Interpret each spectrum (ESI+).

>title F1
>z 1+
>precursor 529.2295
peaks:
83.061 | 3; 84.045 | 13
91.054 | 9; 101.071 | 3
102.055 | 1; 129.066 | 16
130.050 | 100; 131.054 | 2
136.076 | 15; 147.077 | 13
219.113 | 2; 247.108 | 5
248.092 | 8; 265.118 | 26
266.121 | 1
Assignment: Ion formula C26H33N4O8+; adduct and structure open. Confidence 1.00. Retention 97 s.
Annotated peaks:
84.045 C4H6NO+
91.054 C7H7+
129.066 C5H9N2O2+
130.050 C5H8NO3+
136.076 C8H10NO+
147.077 C5H11N2O3+
247.108 C13H15N2O3+
248.092 C13H14NO4+
265.118 C13H17N2O4+
Ranked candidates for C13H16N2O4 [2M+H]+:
Phenylacetylglutamine, NC(=O)CCC(NC(=O)Cc1ccccc1)C(=O)O: 0.30
not listed: 0.70

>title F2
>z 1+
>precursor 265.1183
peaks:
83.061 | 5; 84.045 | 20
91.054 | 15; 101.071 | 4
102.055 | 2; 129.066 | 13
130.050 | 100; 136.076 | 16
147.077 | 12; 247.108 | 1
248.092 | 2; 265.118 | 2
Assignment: Level 2: Phenylacetylglutamine | C13H16N2O4 | [M+H]+ | NC(=O)CCC(NC(=O)Cc1ccccc1)C(=O)O. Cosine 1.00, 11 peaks. Retention 99 s.
Annotated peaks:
83.061 C4H7N2+
84.045 C4H6NO+
91.054 C7H7+ benzyl/tropylium
101.071 C4H9N2O+
102.055 C4H8NO2+
129.066 C5H9N2O2+
130.050 C5H8NO3+ from *C(CCC(N)=O)C(=O)O
136.076 C8H10NO+ from *NC(=O)Cc1ccccc1
147.077 C5H11N2O3+ from *NC(CCC(N)=O)C(=O)O
247.108 C13H15N2O3+ loss of H2O
248.092 C13H14NO4+ loss of NH3
265.118 C13H17N2O4+ (precursor)

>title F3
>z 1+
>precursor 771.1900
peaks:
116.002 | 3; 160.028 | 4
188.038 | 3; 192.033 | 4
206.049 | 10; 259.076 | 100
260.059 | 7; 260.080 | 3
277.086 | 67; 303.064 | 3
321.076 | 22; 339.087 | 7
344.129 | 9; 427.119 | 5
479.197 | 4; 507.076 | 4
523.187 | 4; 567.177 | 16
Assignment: Not annotated. Retention 92 s.

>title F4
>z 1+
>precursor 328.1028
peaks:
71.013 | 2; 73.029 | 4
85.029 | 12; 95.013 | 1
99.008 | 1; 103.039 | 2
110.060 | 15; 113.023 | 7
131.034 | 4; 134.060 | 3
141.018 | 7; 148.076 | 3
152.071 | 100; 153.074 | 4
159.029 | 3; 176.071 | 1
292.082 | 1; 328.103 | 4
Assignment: Neutral formula C14H17NO8 ([M+H]+); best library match Acetaminophen glucuronide, SMILES C1(O)C(O)C(Oc2ccc(NC(C)=O)cc2)OC(C(=O)O)C1O. A positional isomer or stereoisomer could give the same spectrum. Belongs to Organic oxygen compounds / Organooxygen compounds. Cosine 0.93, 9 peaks. Retention 117 s.
Annotated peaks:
71.013 C3H3O2+
73.029 C3H5O2+
85.029 C4H5O2+
95.013 C5H3O2+
103.039 C4H7O3+
110.060 C6H8NO+
113.023 C5H5O3+
141.018 C6H5O4+
152.071 C8H10NO2+
328.103 C14H18NO8+ (precursor)

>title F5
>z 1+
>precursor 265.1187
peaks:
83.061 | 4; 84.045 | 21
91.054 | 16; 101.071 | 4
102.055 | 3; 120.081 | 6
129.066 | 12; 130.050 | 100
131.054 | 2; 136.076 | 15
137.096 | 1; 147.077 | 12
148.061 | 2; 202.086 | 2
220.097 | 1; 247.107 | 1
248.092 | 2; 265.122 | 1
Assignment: Phenylacetylglutamine, C13H16N2O4, [M+H]+, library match (level 2). SMILES O=C(N)CCC(NC(=O)Cc1ccccc1)C(=O)O. (Carboxylic acids and derivatives). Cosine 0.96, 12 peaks. Retention 131 s.
Annotated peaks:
83.061 C4H7N2+
84.045 C4H6NO+
91.054 C7H7+ benzyl/tropylium
101.071 C4H9N2O+
102.055 C4H8NO2+
129.066 C5H9N2O2+
130.050 C5H8NO3+ from *C(CCC(N)=O)C(=O)O
136.076 C8H10NO+ from *NC(=O)Cc1ccccc1
147.077 C5H11N2O3+ from *NC(CCC(N)=O)C(=O)O
220.097 C12H14NO3+ loss of CH3NO
247.107 C13H15N2O3+ loss of H2O
248.092 C13H14NO4+ loss of NH3
265.122 C13H17N2O4+ (precursor)

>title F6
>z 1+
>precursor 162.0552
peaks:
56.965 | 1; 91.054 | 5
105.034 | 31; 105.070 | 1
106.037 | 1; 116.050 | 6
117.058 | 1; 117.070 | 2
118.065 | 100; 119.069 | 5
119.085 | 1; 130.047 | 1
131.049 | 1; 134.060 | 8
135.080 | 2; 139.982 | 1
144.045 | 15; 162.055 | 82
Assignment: Ion formula C9H8NO2+; adduct and structure open. Confidence 0.99. Retention 120 s.
Annotated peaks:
91.054 C7H7+ loss of C2HNO2
105.034 C7H5O+ loss of C2H3NO
116.050 C8H6N+ loss of CH2O2
118.065 C8H8N+ loss of CO2
134.060 C8H8NO+ loss of CO
144.045 C9H6NO+ loss of H2O
162.055 C9H8NO2+ (precursor)
Ranked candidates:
2-phenyloxazol-5(4H)-one, O=C1CN=C(c2ccccc2)O1 as [M+H]+: 0.13
Hippuric acid, O=C(O)CNC(=O)c1ccccc1 as [M+H-H2O]+: 0.05
not listed: 0.82

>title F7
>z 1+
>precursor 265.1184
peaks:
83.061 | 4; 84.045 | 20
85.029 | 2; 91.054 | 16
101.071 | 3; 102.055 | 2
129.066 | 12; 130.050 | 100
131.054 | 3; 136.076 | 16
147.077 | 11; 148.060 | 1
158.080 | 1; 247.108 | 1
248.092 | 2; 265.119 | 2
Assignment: [M+H]+ of Phenylacetylglutamine (C13H16N2O4); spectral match. NC(=O)CCC(NC(=O)Cc1ccccc1)C(=O)O. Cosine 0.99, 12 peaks. Retention 109 s.
Annotated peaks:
83.061 C4H7N2+
84.045 C4H6NO+
91.054 C7H7+ benzyl/tropylium
101.071 C4H9N2O+
102.055 C4H8NO2+
129.066 C5H9N2O2+
130.050 C5H8NO3+ from *C(CCC(N)=O)C(=O)O
136.076 C8H10NO+ from *NC(=O)Cc1ccccc1
147.077 C5H11N2O3+ from *NC(CCC(N)=O)C(=O)O
247.108 C13H15N2O3+ loss of H2O
248.092 C13H14NO4+ loss of NH3
265.119 C13H17N2O4+ (precursor)

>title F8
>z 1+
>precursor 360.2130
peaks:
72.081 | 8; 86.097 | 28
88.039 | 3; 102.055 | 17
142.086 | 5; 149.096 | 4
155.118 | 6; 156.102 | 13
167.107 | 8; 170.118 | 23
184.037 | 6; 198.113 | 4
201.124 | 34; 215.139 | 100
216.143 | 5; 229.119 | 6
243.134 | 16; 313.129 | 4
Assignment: C16H30N3O6+; most likely C16H29N3O6 as [M+H]+. No structure assigned. Confidence 0.96. Retention 123 s.
Annotated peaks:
72.081 C4H10N+
86.097 C5H12N+
102.055 C4H8NO2+
142.086 C7H12NO2+
155.118 C8H15N2O+
156.102 C8H14NO2+
167.107 C10H15O2+
170.118 C9H16NO2+
201.124 C9H17N2O3+
215.139 C10H19N2O3+
229.119 C10H17N2O4+
243.134 C11H19N2O4+

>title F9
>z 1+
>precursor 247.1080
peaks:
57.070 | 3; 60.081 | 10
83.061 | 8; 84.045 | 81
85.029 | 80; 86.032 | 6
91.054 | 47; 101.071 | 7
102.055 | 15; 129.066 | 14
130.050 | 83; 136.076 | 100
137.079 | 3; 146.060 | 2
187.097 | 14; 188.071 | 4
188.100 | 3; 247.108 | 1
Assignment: Best structure, with high confidence: Phenylacetylglutamine, NC(=O)CCC(NC(=O)Cc1ccccc1)C(=O)O (C13H16N2O4, [M+H-H2O]+). Class: Carboxylic acids and derivatives. Confidence 0.90. Retention 93 s.
Annotated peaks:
60.081 C3H10N+
83.061 C4H7N2+
84.045 C4H6NO+
85.029 C4H5O2+
91.054 C7H7+ benzyl/tropylium
101.071 C4H9N2O+
102.055 C4H8NO2+
129.066 C5H9N2O2+
130.050 C5H8NO3+ from *C(CCC(N)=O)C(=O)O
136.076 C8H10NO+ from *NC(=O)Cc1ccccc1
188.071 C11H10NO2+ loss of C2H5NO
247.108 C13H15N2O3+ (precursor)
Ranked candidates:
Phenylacetylglutamine, NC(=O)CCC(NC(=O)Cc1ccccc1)C(=O)O as [M+H-H2O]+: 0.90
Antineoplaston A10, O=C1CCC(NC(=O)Cc2ccccc2)C(=O)N1 as [M+H]+: 0.07
not listed: 0.03

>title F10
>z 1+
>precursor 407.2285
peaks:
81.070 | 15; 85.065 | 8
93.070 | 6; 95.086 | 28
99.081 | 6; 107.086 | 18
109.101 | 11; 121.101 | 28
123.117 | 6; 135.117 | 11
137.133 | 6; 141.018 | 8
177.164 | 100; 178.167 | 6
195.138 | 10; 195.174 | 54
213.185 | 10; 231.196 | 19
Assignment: Level 3: related to the [M+H]+ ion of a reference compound, CC(O)CCC1C(COC2OC(CO)C(O)C(O)C2O)CC(O)CC1(C)C, with +O -H2 (+13.9793 Da). Likely C19H34O9, observed as [M+H]+. Probably CH2 oxidized to a carbonyl; the site is not known. Treat the relationship as a lead only. Retention 130 s.
Annotated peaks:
81.070 C6H9+
85.065 C5H9O+
93.070 C7H9+
95.086 C7H11+
99.081 C6H11O+
107.086 C8H11+
109.101 C8H13+
121.101 C9H13+
123.117 C9H15+
135.117 C10H15+
137.133 C10H17+
141.018 C6H5O4+
177.164 C13H21+
195.174 C13H23O+
213.185 C13H25O2+
231.196 C13H27O3+

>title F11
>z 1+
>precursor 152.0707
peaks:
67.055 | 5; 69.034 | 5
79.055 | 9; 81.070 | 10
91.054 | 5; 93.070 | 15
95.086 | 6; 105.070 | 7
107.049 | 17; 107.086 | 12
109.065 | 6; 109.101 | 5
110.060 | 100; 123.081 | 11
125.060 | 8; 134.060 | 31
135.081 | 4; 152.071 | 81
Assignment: Ion formula C8H10NO2+; adduct and structure open. Confidence 1.00. Retention 111 s.
Annotated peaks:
67.055 C5H7+ loss of C3H3NO2
69.034 C4H5O+ loss of C4H5NO
79.055 C6H7+ loss of C2H3NO2
81.070 C6H9+ loss of C2HNO2
91.054 C7H7+ loss of CH3NO2
93.070 C7H9+ loss of CHNO2
107.049 C7H7O+ loss of CH3NO
109.065 C7H9O+ loss of HNCO
110.060 C6H8NO+ loss of C2H2O
125.060 C7H9O2+ loss of HCN
134.060 C8H8NO+ loss of H2O
152.071 C8H10NO2+ (precursor)

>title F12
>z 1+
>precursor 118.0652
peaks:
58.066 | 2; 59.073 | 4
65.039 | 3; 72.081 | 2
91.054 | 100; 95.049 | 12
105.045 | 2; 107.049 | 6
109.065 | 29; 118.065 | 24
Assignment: Ion formula C8H8N+; adduct and structure open. Confidence 1.00. Retention 108 s.
Annotated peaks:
91.054 C7H7+ loss of HCN
118.065 C8H8N+ (precursor)

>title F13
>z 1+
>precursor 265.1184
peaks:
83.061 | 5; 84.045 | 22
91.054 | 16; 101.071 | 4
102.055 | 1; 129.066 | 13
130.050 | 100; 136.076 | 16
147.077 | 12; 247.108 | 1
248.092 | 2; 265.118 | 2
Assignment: [M+H]+, C13H16N2O4, NC(=O)CCC(NC(=O)Cc1ccccc1)C(=O)O, Phenylacetylglutamine [level 2]. (Organic acids and derivatives > Carboxylic acids and derivatives). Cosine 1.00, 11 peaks. Retention 89 s.
Annotated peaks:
83.061 C4H7N2+
84.045 C4H6NO+
91.054 C7H7+ benzyl/tropylium
101.071 C4H9N2O+
102.055 C4H8NO2+
129.066 C5H9N2O2+
130.050 C5H8NO3+ from *C(CCC(N)=O)C(=O)O
136.076 C8H10NO+ from *NC(=O)Cc1ccccc1
147.077 C5H11N2O3+ from *NC(CCC(N)=O)C(=O)O
247.108 C13H15N2O3+ loss of H2O
248.092 C13H14NO4+ loss of NH3
265.118 C13H17N2O4+ (precursor)

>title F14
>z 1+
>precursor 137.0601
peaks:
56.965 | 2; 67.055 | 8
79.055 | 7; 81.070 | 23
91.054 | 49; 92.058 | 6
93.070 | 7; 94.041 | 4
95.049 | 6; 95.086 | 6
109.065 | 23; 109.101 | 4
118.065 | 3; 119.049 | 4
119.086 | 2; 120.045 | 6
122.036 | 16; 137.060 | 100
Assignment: C8H9O2+; most likely C8H8O2 as [M+H]+. No structure assigned. Confidence 0.81. Retention 113 s.
Annotated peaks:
67.055 C5H7+ loss of C3H2O2
79.055 C6H7+ loss of C2H2O2
81.070 C6H9+ loss of C2O2
91.054 C7H7+ loss of CH2O2
93.070 C7H9+ loss of CO2
95.049 C6H7O+ loss of C2H2O
109.065 C7H9O+ loss of CO
119.049 C8H7O+ loss of H2O
122.036 C7H6O2+•
137.060 C8H9O2+ (precursor)
Ranked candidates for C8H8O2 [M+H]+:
4-ethylcyclohexa-3,5-diene-1,2-dione, CCC1=CC(=O)C(=O)C=C1: 0.05
3-ethylcyclohexa-3,5-diene-1,2-dione, CCC1=CC=CC(=O)C1=O: 0.05
2,6-Dimethylbenzoquinone, CC1=CC(=O)C=C(C)C1=O: 0.04
not listed: 0.86

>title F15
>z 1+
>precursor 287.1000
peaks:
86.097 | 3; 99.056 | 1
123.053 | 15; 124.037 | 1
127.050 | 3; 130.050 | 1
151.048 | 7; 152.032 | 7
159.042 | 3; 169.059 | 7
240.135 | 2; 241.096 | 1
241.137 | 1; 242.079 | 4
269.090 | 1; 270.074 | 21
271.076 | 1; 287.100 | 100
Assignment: Formula C13H16N2O4, ion [M+Na]+. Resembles Phenylacetylglutamine (NC(=O)CCC(NC(=O)Cc1ccccc1)C(=O)O) but not peak for peak; possibly an isomer. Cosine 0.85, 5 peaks. Retention 93 s.
Annotated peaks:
123.053 C4H8N2NaO+
151.048 C5H8N2NaO2+
152.032 C5H7NNaO3+
169.059 C5H10N2NaO3+
270.074 C13H13NNaO4+ loss of NH3
287.100 C13H16N2NaO4+ (precursor)

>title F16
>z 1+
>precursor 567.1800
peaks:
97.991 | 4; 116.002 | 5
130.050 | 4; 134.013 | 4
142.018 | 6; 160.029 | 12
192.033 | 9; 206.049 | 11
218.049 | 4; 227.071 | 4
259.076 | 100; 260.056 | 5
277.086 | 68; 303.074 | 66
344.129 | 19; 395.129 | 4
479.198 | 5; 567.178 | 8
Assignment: Unknown. Retention 98 s.

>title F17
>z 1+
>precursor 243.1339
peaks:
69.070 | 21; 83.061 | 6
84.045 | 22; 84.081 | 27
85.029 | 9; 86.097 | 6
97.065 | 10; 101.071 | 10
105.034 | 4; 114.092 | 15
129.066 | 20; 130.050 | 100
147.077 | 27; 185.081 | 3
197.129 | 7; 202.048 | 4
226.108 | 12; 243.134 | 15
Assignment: C11H19N2O4+; most likely C11H18N2O4 as [M+H]+. No structure assigned. Class: Carboxylic acids and derivatives. Confidence 0.73. Retention 89 s.
Annotated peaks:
69.070 C5H9+
83.061 C4H7N2+
84.045 C4H6NO+
84.081 C5H10N+
85.029 C4H5O2+
86.097 C5H12N+
97.065 C6H9O+
101.071 C4H9N2O+
105.034 C7H5O+
114.092 C6H12NO+
129.066 C5H9N2O2+
130.050 C5H8NO3+
147.077 C5H11N2O3+ loss of C6H8O
197.129 C10H17N2O2+ loss of CH2O2
226.108 C11H16NO4+ loss of NH3
243.134 C11H19N2O4+ (precursor)

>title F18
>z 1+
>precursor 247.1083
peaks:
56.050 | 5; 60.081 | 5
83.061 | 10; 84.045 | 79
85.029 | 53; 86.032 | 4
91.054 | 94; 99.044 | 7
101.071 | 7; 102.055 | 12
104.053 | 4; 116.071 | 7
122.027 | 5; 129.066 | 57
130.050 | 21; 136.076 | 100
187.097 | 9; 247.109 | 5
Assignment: C13H15N2O3+; most likely C13H14N2O3 as [M+H]+. No structure assigned. Confidence 0.92. Retention 111 s.
Annotated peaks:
56.050 C3H6N+
60.081 C3H10N+
83.061 C4H7N2+
84.045 C4H6NO+
85.029 C4H5O2+
91.054 C7H7+
99.044 C5H7O2+
101.071 C4H9N2O+
102.055 C4H8NO2+
116.071 C5H10NO2+
129.066 C5H9N2O2+
130.050 C5H8NO3+
136.076 C8H10NO+
247.109 C13H15N2O3+ (precursor)
Ranked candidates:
Phenylacetylglutamine, NC(=O)CCC(NC(=O)Cc1ccccc1)C(=O)O as [M+H-H2O]+: 0.08
Antineoplaston A10, O=C1CCC(NC(=O)Cc2ccccc2)C(=O)N1 as [M+H]+: 0.05
not listed: 0.87

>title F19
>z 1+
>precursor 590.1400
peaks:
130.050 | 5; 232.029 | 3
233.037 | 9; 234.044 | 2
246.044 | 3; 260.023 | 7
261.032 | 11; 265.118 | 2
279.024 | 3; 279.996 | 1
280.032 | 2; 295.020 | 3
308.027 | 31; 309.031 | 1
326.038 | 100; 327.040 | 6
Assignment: No annotation. Retention 90 s.

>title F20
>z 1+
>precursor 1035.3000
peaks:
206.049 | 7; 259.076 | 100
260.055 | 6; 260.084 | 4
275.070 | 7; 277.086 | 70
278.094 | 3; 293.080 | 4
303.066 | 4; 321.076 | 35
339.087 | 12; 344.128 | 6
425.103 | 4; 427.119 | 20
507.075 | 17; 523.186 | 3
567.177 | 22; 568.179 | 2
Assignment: Not annotated. Retention 94 s.

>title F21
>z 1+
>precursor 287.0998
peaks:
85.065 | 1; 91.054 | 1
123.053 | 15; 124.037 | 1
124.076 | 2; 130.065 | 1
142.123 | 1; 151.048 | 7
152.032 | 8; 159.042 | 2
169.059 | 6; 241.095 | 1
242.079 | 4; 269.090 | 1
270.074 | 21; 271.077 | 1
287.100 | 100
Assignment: Putatively Phenylacetylglutamine (C13H16N2O4, [M+Na]+): NC(=O)CCC(NC(=O)Cc1ccccc1)C(=O)O. Class: Organic acids and derivatives > Carboxylic acids and derivatives. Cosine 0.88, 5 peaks. Retention 104 s.
Annotated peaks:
123.053 C4H8N2NaO+
151.048 C5H8N2NaO2+
152.032 C5H7NNaO3+
169.059 C5H10N2NaO3+
270.074 C13H13NNaO4+ loss of NH3
287.100 C13H16N2NaO4+ (precursor)

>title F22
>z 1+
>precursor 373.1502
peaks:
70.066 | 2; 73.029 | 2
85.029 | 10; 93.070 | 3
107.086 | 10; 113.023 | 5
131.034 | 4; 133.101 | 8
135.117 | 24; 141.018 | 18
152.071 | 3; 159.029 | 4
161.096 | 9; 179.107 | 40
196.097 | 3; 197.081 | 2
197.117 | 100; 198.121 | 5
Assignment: C17H25O9+; most likely C17H24O9 as [M+H]+. No structure assigned. Confidence 0.99. Retention 119 s.
Annotated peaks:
85.029 C4H5O2+
107.086 C8H11+
113.023 C5H5O3+
131.034 C5H7O4+
133.101 C10H13+
135.117 C10H15+
141.018 C6H5O4+
161.096 C11H13O+
179.107 C11H15O2+
197.117 C11H17O3+
Ranked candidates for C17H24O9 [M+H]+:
CC1(C)CC(OC2OC(C(=O)O)C(O)C(O)C2O)CC2(C)OC(=O)C=C12 (in silico): 0.18
not listed: 0.82

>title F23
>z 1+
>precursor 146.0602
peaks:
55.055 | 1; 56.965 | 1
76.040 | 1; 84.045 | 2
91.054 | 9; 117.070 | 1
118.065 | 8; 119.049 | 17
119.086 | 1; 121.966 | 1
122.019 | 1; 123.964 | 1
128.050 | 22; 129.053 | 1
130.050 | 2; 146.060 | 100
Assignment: Ion formula C9H8NO+; adduct and structure open. Confidence 1.00. Retention 110 s.
Annotated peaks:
91.054 C7H7+ loss of C2HNO
118.065 C8H8N+ loss of CO
119.049 C8H7O+ loss of HCN
128.050 C9H6N+ loss of H2O
146.060 C9H8NO+ (precursor)

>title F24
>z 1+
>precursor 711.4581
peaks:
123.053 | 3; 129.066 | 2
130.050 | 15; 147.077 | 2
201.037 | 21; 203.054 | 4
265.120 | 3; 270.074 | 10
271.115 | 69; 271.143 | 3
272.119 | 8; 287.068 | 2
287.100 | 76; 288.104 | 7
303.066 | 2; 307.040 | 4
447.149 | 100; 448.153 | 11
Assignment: Unassigned. Retention 90 s.

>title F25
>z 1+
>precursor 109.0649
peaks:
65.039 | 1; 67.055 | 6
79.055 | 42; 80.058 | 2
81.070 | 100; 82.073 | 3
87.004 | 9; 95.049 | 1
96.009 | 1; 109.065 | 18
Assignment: Ion formula C7H9O+; adduct and structure open. Possibly formed in the source. Confidence 1.00. Retention 123 s.
Annotated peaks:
67.055 C5H7+ loss of C2H2O
79.055 C6H7+ loss of CH2O
81.070 C6H9+ loss of CO
109.065 C7H9O+ (precursor)

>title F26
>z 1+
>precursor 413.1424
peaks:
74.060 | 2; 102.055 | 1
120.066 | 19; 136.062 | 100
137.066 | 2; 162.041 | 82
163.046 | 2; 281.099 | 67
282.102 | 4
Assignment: [M+H]+, C15H20N6O8, CC(O)C(NC(=O)Nc1ncnc2c1ncn2C1OC(CO)C(O)C1O)C(=O)O, N6-Threonylcarbamoyladenosine [level 2]. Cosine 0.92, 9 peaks. Retention 100 s.
Annotated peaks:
74.060 C3H8NO+
102.055 C4H8NO2+
120.066 C4H10NO3+ from *NC(C(=O)O)C(C)O
136.062 C5H6N5+ protonated adenine
162.041 C6H4N5O+
281.099 C10H13N6O4+ from *n1cnc2c(NC(=O)NC(C(=O)O)C(C)O)ncnc21

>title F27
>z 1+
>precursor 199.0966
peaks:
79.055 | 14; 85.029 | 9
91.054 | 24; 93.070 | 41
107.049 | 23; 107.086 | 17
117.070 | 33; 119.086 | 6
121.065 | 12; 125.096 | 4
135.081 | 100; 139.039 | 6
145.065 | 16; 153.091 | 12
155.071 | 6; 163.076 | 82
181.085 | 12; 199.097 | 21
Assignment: Level 3: related to the [M+H]+ ion of Alyxialactone, CC1C(O)CC2C(CO)C(=O)OCC12, with -H2 (-2.0157 Da). Likely C10H14O4, observed as [M+H]+. The scaffold is a hypothesis. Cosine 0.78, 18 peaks. Retention 113 s.
Annotated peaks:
79.055 C6H7+
91.054 C7H7+
93.070 C7H9+
107.049 C7H7O+ loss of C3H8O3
107.086 C8H11+ loss of C2H4O4
117.070 C9H9+ loss of CH6O4
119.086 C9H11+ loss of CH4O4
121.065 C8H9O+ loss of C2H6O3
125.096 C8H13O+ loss of C2H2O3
135.081 C9H11O+ loss of CH2O2 + H2O
145.065 C10H9O+ loss of 3 H2O
153.091 C9H13O2+ loss of CH2O2
163.076 C10H11O2+ loss of 2 H2O
181.085 C10H13O3+ loss of H2O
199.097 C10H15O4+ (precursor)

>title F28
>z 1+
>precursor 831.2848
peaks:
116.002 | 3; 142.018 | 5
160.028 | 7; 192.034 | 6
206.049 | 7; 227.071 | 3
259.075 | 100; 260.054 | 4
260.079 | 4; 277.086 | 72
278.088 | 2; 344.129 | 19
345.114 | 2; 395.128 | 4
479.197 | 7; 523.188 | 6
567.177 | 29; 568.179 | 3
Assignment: No confident match or formula. Retention 99 s.

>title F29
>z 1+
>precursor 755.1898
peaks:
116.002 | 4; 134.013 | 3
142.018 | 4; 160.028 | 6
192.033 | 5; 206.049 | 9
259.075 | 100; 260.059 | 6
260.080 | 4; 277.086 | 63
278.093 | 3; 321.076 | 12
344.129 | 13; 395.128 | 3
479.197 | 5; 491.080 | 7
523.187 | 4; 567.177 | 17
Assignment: Unassigned. Retention 99 s.

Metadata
Organism or sample type: Homo sapiens
Instrument: Q Exactive
Extract: methanol
Material: urine
Clinical group: healthy
Method: C18 positive ESI, Q Exactive
Study: Amerindians UrbanizationGradient
Accession: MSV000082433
